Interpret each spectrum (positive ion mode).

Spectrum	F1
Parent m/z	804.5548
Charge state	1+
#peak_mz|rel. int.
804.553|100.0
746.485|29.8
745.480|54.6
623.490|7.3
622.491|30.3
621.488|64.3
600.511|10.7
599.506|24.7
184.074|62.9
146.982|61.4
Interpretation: Composition C44H80NNaO8P+; not identified further. Class: Glycerophospholipids. Observed at 512 s.
Peak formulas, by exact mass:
- 804.553 precursor
- 746.485 C41H72NaO8P+•
- 745.480 C41H71NaO8P+
- 599.506 C39H67O4+
- 146.982 C2H5NaO4P+

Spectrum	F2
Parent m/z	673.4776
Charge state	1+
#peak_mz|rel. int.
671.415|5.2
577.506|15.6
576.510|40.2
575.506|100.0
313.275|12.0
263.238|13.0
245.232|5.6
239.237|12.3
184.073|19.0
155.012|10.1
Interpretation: Likely formula C37H69O8P ([M+H]+, ion C37H70O8P+). Class: Glycerophospholipids. Observed at 472 s.
Peak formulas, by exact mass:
- 575.506 C37H67O4+
- 313.275 C19H37O3+
- 263.238 C18H31O+
- 239.237 C16H31O+
- 184.073 C9H12O4+•
- 155.012 C3H8O5P+

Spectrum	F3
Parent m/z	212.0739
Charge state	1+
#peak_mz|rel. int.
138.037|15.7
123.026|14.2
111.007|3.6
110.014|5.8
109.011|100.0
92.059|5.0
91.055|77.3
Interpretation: Composition C10H14NO2S+; not identified further. Observed at 256 s.
Peak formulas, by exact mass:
- 138.037 C7H8NS+
- 123.026 C7H7S+
- 109.011 C6H5S+
- 91.055 C7H7+

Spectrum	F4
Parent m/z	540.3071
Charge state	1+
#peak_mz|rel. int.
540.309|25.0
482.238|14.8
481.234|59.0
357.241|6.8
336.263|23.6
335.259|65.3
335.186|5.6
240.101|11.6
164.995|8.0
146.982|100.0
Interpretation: Likely formula C26H48NO7P ([M+Na]+, ion C26H48NNaO7P+). Class: Glycerophospholipids. Observed at 386 s.
Peak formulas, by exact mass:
- 540.309 precursor
- 481.234 C23H39NaO7P+
- 335.259 C21H35O3+
- 146.982 C2H5NaO4P+

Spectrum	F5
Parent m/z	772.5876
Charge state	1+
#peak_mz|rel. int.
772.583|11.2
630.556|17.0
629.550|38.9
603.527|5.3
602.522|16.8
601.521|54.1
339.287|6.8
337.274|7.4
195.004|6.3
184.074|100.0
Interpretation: Composition C43H83NO8P+; not identified further. Class: Glycerophospholipids. Observed at 704 s.
Peak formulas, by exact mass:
- 772.583 precursor
- 629.550 C41H73O4+
- 601.521 C39H69O4+
- 337.274 C21H37O3+
- 184.074 C5H15NO4P+

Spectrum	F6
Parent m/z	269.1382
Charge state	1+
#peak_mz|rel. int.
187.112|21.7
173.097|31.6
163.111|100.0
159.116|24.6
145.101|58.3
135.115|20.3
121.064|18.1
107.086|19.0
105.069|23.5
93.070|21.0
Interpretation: Likely formula C14H20O5 ([M+H]+, ion C14H21O5+). Observed at 247 s.
Peak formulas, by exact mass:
- 187.112 C13H15O+
- 173.097 C12H13O+
- 163.111 C11H15O+
- 145.101 C11H13+
- 121.064 C8H9O+
- 107.086 C8H11+
- 105.069 C8H9+
- 93.070 C7H9+

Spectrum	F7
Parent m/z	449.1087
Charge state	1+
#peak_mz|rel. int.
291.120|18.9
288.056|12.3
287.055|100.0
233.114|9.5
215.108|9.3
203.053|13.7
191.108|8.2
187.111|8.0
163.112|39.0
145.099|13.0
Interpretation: Composition C21H21O11+; not identified further. Class: Flavonoids. Observed at 244 s.
Peak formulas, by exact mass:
- 287.055 C15H11O6+
- 215.108 C14H15O2+
- 163.112 C11H15O+

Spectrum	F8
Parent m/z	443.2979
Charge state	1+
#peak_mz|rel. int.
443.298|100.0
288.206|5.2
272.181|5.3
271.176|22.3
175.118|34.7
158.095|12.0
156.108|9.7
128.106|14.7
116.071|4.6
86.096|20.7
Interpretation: Likely formula C20H38N6O5 ([M+H]+, ion C20H39N6O5+). Class: Polypeptides. Observed at 213 s.
Possible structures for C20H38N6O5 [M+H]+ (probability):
- Leupeptin acid, CC(=O)NC(CC(C)C)C(=O)NC(CC(C)C)C(=O)NC(CCCN=C(N)N)C(=O)O, p=0.19
- CCC(C)C(NC(C)=O)C(=O)NC(CC(C)C)C(=O)NC(CCCN=C(N)N)C(=O)O (in silico), p=0.07
- not listed, p=0.74
Peak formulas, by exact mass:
- 443.298 precursor
- 271.176 C12H23N4O3+
- 175.118 C6H15N4O2+
- 128.106 C7H14NO+
- 116.071 C5H10NO2+
- 86.096 C5H12N+

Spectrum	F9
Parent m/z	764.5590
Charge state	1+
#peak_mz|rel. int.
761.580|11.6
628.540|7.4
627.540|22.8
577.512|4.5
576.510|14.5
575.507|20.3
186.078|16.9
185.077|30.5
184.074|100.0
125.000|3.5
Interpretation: Level 3: PC O-36:6 | C44H78NO7P | [M+H]+. Observed at 610 s.
Peak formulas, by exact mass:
- 576.510 C33H71NO4P+
- 575.507 C40H65NO+•
- 184.074 C5H15NO4P+

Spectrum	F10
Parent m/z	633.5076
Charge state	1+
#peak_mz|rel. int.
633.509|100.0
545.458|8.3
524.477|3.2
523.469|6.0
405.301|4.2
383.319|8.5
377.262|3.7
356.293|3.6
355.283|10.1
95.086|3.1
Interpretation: Likely formula C37H70O6 ([M+Na]+, ion C37H70NaO6+). Class: Glycerolipids. Observed at 654 s.
Peak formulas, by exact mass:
- 633.509 precursor
- 545.458 C35H61O4+
- 523.469 C31H64NaO4+
- 95.086 C7H11+

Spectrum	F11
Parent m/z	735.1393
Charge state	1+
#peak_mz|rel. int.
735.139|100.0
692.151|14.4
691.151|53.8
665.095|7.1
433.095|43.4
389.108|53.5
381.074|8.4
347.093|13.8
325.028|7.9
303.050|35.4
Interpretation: Likely formula C30H32O20 ([M+Na]+, ion C30H32NaO20+). Class: Flavonoids. Observed at 221 s.
Possible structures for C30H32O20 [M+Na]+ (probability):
- O=C(O)CC(=O)OCC1OC(OCC2OC(Oc3c(-c4ccc(O)c(O)c4)oc4cc(O)cc(O)c4c3=O)C(O)C(O)C2O)C(O)C(O)C1O (in silico), p=0.10
- O=C(O)CC(=O)OCC1OC(OC2C(Oc3c(-c4ccc(O)c(O)c4)oc4cc(O)cc(O)c4c3=O)OC(CO)C(O)C2O)C(O)C(O)C1O (in silico), p=0.09
- not listed, p=0.81
Peak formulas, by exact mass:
- 735.139 precursor
- 691.151 C29H32NaO18+
- 665.095 C26H26NaO19+
- 433.095 C15H22NaO13+
- 389.108 C16H21O11+
- 381.074 C22H14NaO5+
- 303.050 C15H11O7+

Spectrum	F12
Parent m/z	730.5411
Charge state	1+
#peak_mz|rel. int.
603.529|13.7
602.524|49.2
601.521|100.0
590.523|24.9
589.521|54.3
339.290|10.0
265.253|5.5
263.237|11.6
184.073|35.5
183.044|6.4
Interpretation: Composition C40H77NO8P+; not identified further. Class: Glycerophospholipids. Observed at 620 s.
Peak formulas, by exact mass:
- 601.521 C39H69O4+
- 589.521 C38H69O4+
- 339.290 C21H39O3+
- 265.253 C18H33O+
- 263.237 C18H31O+
- 184.073 C5H15NO4P+
- 183.044 C12H7O2+

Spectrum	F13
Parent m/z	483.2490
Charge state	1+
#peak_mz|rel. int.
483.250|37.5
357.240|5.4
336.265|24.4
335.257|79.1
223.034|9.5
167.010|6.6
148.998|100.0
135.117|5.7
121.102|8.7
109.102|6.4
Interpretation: Likely formula C23H41O7P ([M+Na]+, ion C23H41NaO7P+). Class: Glycerophospholipids. Observed at 422 s.
Possible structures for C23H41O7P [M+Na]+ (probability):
- CCC=CCC=CCC=CCCCCCCCC(=O)OCC(O)COP(=O)(O)OCC, p=0.43
- CCC=CCC=CCC=CCCCCCCCC(=O)OC(CO)COP(=O)(O)OCC (in silico), p=0.03
- not listed, p=0.54
Peak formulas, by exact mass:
- 483.250 precursor
- 335.257 C19H36NaO3+
- 223.034 C5H13NaO6P+
- 148.998 C2H7NaO4P+
- 135.117 C10H15+
- 121.102 C9H13+
- 109.102 C8H13+

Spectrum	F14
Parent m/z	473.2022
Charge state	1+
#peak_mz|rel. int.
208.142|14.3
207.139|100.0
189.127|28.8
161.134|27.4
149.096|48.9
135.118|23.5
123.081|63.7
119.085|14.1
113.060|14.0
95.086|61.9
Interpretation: Composition C22H33O11+; not identified further. Observed at 224 s.
Peak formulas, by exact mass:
- 207.139 C13H19O2+
- 189.127 C13H17O+
- 161.134 C12H17+
- 149.096 C10H13O+
- 135.118 C10H15+
- 123.081 C8H11O+
- 119.085 C9H11+
- 113.060 C6H9O2+
- 95.086 C7H11+

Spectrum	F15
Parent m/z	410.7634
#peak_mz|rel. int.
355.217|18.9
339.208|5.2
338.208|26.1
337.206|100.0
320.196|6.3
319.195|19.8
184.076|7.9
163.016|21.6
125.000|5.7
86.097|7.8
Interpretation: No annotation. Observed at 503 s.

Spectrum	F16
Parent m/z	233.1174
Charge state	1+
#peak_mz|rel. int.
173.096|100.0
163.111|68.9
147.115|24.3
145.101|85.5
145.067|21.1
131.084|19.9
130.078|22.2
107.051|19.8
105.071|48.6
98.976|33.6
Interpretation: Composition C14H17O3+; not identified further. This ion alone may not settle the call. Observed at 245 s.
Peak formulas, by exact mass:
- 173.096 C12H13O+
- 163.111 C11H15O+
- 145.101 C11H13+
- 130.078 C10H10+•

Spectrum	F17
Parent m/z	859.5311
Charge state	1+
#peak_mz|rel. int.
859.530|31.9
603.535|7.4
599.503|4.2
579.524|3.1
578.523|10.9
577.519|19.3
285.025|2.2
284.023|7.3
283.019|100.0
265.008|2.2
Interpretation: Likely formula C43H81O13P ([M+Na]+, ion C43H81NaO13P+). Observed at 790 s.
Peak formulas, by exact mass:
- 859.530 precursor
- 283.019 C6H13NaO9P+

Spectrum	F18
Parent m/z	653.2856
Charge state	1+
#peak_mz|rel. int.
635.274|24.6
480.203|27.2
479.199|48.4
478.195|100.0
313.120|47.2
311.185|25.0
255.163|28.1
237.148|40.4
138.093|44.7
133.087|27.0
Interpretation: C28H39F2N8O8+ fits the precursor and fragments; [M+H]+ of C28H38F2N8O8. Structure not assigned. Observed at 240 s.
Peak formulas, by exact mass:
- 635.274 C28H37F2N8O7+
- 255.163 C9H21F2N4O2+
- 237.148 C7H18FN6O2+
- 138.093 C5H13FNO2+

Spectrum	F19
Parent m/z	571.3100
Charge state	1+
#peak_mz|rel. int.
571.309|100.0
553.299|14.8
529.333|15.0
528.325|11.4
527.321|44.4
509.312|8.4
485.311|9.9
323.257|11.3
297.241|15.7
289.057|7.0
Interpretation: Likely formula C27H48O11 ([M+Na]+, ion C27H48NaO11+). Observed at 325 s.
Peak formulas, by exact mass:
- 571.309 precursor
- 553.299 C27H46NaO10+
- 527.321 C26H48NaO9+
- 485.311 C26H45O8+
- 297.241 C16H34NaO3+
- 289.057 C11H13O9+

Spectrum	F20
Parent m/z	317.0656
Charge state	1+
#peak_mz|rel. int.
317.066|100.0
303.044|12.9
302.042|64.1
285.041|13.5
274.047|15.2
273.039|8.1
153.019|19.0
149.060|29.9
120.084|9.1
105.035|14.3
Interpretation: Composition C16H13O7+; not identified further. Class: Flavonoids. Observed at 255 s.
Peak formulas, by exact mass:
- 317.066 precursor
- 302.042 C15H10O7+•
- 285.041 C15H9O6+
- 274.047 C14H10O6+•
- 273.039 C14H9O6+
- 153.019 C7H5O4+
- 149.060 C9H9O2+

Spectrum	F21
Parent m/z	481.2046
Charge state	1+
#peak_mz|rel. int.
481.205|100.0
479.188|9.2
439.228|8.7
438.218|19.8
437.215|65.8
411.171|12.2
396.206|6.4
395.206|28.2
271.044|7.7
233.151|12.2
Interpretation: Likely formula C22H34O10 ([M+Na]+, ion C22H34NaO10+). Observed at 263 s.
Peak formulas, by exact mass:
- 481.205 precursor
- 437.215 C21H34NaO8+
- 271.044 C11H11O8+
- 233.151 C13H22NaO2+

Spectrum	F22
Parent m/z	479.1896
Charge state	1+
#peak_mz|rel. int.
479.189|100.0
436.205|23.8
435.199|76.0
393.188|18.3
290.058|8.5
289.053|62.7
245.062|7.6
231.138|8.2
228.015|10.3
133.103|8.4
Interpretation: Likely formula C22H32O10 ([M+Na]+, ion C22H32NaO10+). Observed at 268 s.
Possible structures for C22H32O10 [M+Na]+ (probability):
- CC1=CC(=O)CC(C)(C)C1C=CC(C)OC1OC(COC(=O)CC(=O)O)C(O)C(O)C1O (in silico), p=0.19
- not listed, p=0.81
Peak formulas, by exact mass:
- 479.189 precursor
- 435.199 C21H32NaO8+
- 393.188 C19H30NaO7+
- 289.053 C9H14NaO9+
- 231.138 C15H19O2+

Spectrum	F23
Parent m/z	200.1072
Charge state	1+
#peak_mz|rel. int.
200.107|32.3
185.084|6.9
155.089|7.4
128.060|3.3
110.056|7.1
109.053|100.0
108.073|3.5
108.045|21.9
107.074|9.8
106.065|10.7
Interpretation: Likely formula C13H13NO ([M+H]+, ion C13H14NO+). Class: Benzene and substituted derivatives. Observed at 336 s.
Peak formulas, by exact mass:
- 200.107 precursor
- 109.053 C6H7NO+•
- 108.045 C6H6NO+
- 106.065 C7H8N+

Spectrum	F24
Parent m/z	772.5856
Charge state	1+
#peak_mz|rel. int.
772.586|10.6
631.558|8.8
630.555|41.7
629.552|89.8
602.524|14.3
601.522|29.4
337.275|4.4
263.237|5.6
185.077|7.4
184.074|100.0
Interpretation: Composition C43H83NO8P+; not identified further. Class: Glycerophospholipids. Observed at 671 s.
Peak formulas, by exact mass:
- 772.586 precursor
- 629.552 C41H73O4+
- 337.275 C21H37O3+
- 263.237 C18H31O+
- 184.074 C5H15NO4P+

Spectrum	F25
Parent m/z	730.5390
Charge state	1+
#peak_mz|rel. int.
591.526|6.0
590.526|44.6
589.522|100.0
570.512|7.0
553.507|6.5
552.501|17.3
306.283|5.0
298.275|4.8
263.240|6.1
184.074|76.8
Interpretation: Composition C40H77NO8P+; not identified further. Class: Glycerophospholipids. Observed at 583 s.
Peak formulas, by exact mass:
- 589.522 C38H69O4+
- 552.501 C34H66NO4+
- 298.275 C18H36NO2+
- 184.074 C5H15NO4P+

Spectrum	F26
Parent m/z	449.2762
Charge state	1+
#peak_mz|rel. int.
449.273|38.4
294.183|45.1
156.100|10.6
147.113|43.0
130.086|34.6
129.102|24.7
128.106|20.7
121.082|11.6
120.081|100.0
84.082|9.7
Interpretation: Likely formula C23H36N4O5 ([M+H]+, ion C23H37N4O5+). Class: Polypeptides. Observed at 238 s.
Possible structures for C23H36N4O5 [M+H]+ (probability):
- CCC(C)C(NC(C)=O)C(=O)NC(Cc1ccccc1)C(=O)NC(CCCCN)C(=O)O (in silico), p=0.12
- CC(=O)NC(CC(C)C)C(=O)NC(Cc1ccccc1)C(=O)NC(CCCCN)C(=O)O (in silico), p=0.08
- not listed, p=0.80
Peak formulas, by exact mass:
- 449.273 precursor
- 147.113 C6H15N2O2+
- 130.086 C6H12NO2+
- 129.102 C6H13N2O+
- 128.106 C7H14NO+
- 120.081 C8H10N+
- 84.082 C5H10N+

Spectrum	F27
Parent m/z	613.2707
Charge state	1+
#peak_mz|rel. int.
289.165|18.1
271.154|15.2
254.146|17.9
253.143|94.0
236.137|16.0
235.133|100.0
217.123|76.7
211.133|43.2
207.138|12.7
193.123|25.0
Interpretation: Composition C26H45O16+; not identified further. Class: Fatty Acyls. Observed at 217 s.
Peak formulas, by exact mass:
- 289.165 C14H25O6+
- 271.154 C14H23O5+
- 253.143 C14H21O4+
- 235.133 C14H19O3+
- 217.123 C14H17O2+
- 211.133 C12H19O3+
- 207.138 C13H19O2+
- 193.123 C12H17O2+

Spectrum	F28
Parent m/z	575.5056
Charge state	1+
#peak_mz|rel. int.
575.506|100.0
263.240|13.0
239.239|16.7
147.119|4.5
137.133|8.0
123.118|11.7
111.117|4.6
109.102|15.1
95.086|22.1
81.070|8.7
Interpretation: Likely formula C37H68O5 ([M+H-H2O]+, ion C37H67O4+). Observed at 621 s.
Peak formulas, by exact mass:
- 575.506 precursor
- 137.133 C10H17+
- 123.118 C9H15+
- 111.117 C8H15+
- 109.102 C8H13+
- 95.086 C7H11+
- 81.070 C6H9+

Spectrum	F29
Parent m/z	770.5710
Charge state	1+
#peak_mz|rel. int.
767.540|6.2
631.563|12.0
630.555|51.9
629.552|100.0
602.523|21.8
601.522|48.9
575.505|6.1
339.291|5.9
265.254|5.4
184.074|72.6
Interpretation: Composition C43H81NO8P+; not identified further. Class: Glycerophospholipids. Observed at 659 s.
Peak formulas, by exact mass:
- 629.552 C41H73O4+
- 575.505 C37H67O4+
- 184.074 C5H15NO4P+

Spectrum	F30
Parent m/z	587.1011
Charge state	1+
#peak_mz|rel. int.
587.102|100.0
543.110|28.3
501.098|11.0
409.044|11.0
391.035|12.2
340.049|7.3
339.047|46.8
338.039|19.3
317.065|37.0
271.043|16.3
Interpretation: Likely formula C25H24O15 ([M+Na]+, ion C25H24NaO15+). Class: Flavonoids. Observed at 255 s.
Possible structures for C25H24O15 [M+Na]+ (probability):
- Isorhamnetin 3-(6''-malonylglucoside), COc1cc(-c2oc3cc(O)cc(O)c3c(=O)c2OC2OC(COC(=O)CC(=O)O)C(O)C(O)C2O)ccc1O, p=0.24
- COc1cc(O)c2c(=O)c(OC3OC(COC(=O)CC(=O)O)C(O)C(O)C3O)c(-c3ccc(O)c(O)c3)oc2c1 (in silico), p=0.12
- not listed, p=0.64
Peak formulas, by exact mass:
- 587.102 precursor
- 543.110 C24H24NaO13+
- 339.047 C16H12NaO7+
- 338.039 C16H11NaO7+•
- 317.065 C16H13O7+
- 271.043 C9H12NaO8+

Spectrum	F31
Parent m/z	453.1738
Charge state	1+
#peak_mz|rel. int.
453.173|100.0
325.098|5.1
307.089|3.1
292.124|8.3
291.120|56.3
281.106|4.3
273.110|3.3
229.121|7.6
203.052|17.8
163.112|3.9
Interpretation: Likely formula C20H30O10 ([M+Na]+, ion C20H30NaO10+). Observed at 245 s.
Peak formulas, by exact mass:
- 453.173 precursor
- 291.120 C14H20NaO5+
- 273.110 C14H18NaO4+
- 229.121 C13H18NaO2+
- 203.052 C6H12NaO6+
- 163.112 C11H15O+

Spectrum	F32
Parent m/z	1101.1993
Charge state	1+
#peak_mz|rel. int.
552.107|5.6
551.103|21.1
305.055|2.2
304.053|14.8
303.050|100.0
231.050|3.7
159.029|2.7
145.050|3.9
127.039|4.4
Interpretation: Composition C48H45O30+; not identified further. Observed at 235 s.
Possible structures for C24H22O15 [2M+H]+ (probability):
- Quercetin 3-O-malonylglucoside, O=C(O)CC(=O)OCC1OC(Oc2c(-c3ccc(O)c(O)c3)oc3cc(O)cc(O)c3c2=O)C(O)C(O)C1O, p=0.30
- not listed, p=0.70
Peak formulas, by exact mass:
- 303.050 C15H11O7+
- 127.039 C6H7O3+

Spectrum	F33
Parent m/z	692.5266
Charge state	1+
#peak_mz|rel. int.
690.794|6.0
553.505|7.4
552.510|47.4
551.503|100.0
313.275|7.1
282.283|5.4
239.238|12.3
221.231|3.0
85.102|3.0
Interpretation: [M+H]+ of PE 32:0, C37H74NO8P (rule-based lipid annotation). Observed at 630 s.
Peak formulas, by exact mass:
- 551.503 C35H67O4+
- 313.275 C19H37O3+
- 239.238 C16H31O+

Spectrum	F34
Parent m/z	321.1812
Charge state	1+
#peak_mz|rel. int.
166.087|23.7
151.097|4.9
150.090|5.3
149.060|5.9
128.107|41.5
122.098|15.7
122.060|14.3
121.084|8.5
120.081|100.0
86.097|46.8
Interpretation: Likely formula C17H24N2O4 ([M+H]+, ion C17H25N2O4+). Class: Carboxylic acids and derivatives. Observed at 274 s.
Possible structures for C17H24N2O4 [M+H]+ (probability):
- CC(=O)NC(CC(C)C)C(=O)NC(Cc1ccccc1)C(=O)O, p=0.20
- CCC(C)C(NC(C)=O)C(=O)NC(Cc1ccccc1)C(=O)O (in silico), p=0.16
- not listed, p=0.64
Peak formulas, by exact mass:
- 166.087 C9H12NO2+
- 151.097 C6H15O4+
- 149.060 C9H9O2+
- 128.107 C7H14NO+
- 122.060 C7H8NO+
- 120.081 C8H10N+
- 86.097 C5H12N+

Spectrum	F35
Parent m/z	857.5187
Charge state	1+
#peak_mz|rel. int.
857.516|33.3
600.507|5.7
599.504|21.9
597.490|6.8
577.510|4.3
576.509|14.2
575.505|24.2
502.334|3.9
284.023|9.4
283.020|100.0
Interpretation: Lipid PI 34:2 (C43H79O13P, [M+Na]+); chains and positions are not fixed. Observed at 464 s.
Peak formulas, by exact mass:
- 857.516 precursor
- 599.504 C39H67O4+
- 597.490 C39H65O4+
- 575.505 C37H67O4+
- 283.020 C6H13NaO9P+

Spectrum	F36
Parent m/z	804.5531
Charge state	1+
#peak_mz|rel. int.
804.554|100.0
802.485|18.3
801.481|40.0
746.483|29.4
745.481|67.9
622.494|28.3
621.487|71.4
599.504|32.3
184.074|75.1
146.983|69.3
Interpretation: Composition C44H80NNaO8P+; not identified further. Class: Glycerophospholipids. Observed at 479 s.
Peak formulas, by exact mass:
- 804.554 precursor
- 745.481 C41H71NaO8P+
- 146.983 C2H5NaO4P+

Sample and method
Source given for the study: food metagenome
Instrument: maXis
Method: dilution 1x
Material: Garden nasturtium leaf
Project: GFOP - subsets - Qemistree
Tags: food, global foodomics
